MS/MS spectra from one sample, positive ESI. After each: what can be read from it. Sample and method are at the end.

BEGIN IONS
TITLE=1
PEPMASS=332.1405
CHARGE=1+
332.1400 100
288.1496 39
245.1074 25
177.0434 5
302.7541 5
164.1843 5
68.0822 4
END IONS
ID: Likely formula C17H18FN3O3 ([M+H]+, ion C17H19FN3O3+). (p = 0.99). Observed at 2.4 min.
Peak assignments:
- 332.1400 = C17H19FN3O3+ precursor
- 288.1496 = C16H19FN3O+ (loss of CO2)

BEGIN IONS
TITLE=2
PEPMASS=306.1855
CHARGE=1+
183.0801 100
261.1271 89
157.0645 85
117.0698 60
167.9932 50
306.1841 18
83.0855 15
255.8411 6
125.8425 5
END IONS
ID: Composition C21H24NO+; not identified further. Likely class: Naphthalenes. (p = 1.00). Observed at 3.9 min.
Peak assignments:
- 306.1841 = C21H24NO+ precursor
- 261.1271 = C19H17O+ (loss of C2H7N)
- 183.0801 = C13H11O+
- 157.0645 = C11H9O+
- 117.0698 = C9H9+
- 83.0855 = C6H11+

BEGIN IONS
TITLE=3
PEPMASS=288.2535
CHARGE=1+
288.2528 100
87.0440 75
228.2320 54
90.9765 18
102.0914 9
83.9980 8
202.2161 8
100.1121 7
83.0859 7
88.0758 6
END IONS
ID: Likely formula C16H33NO3 ([M+H]+, ion C16H34NO3+). (p = 0.93). Observed at 4.0 min.
Peak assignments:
- 288.2528 = C16H34NO3+ precursor
- 228.2320 = C14H30NO+ (loss of C2H4O2)
- 202.2161 = C12H28NO+ (loss of C4H6O2)
- 102.0914 = C5H12NO+
- 100.1121 = C6H14N+
- 88.0758 = C4H10NO+
- 87.0440 = C4H7O2+
- 83.0859 = C6H11+
Chance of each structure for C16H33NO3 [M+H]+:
- CCCCCCCCCCN(CCO)CCOC(C)=O (in silico) 0.20
- not listed 0.80

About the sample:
MS platform: Q Exactive
Preparation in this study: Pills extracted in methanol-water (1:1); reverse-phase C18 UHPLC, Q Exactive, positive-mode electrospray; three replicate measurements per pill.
Study design: Antibiotic and other drug tablets bought from no-prescription online pharmacies were analysed by untargeted LC-MS/MS to check the claimed active ingredient and detect analogs, adulterants and contaminants. Each pill was extracted and measured in three replicate injections, with methanol blanks and QC mixes.
Extract: methanol-water (1:1)
Method: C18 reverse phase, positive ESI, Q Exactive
Drug class: phosphodiesterase 5 inhibitor
Material: drug tablet or capsule
Title: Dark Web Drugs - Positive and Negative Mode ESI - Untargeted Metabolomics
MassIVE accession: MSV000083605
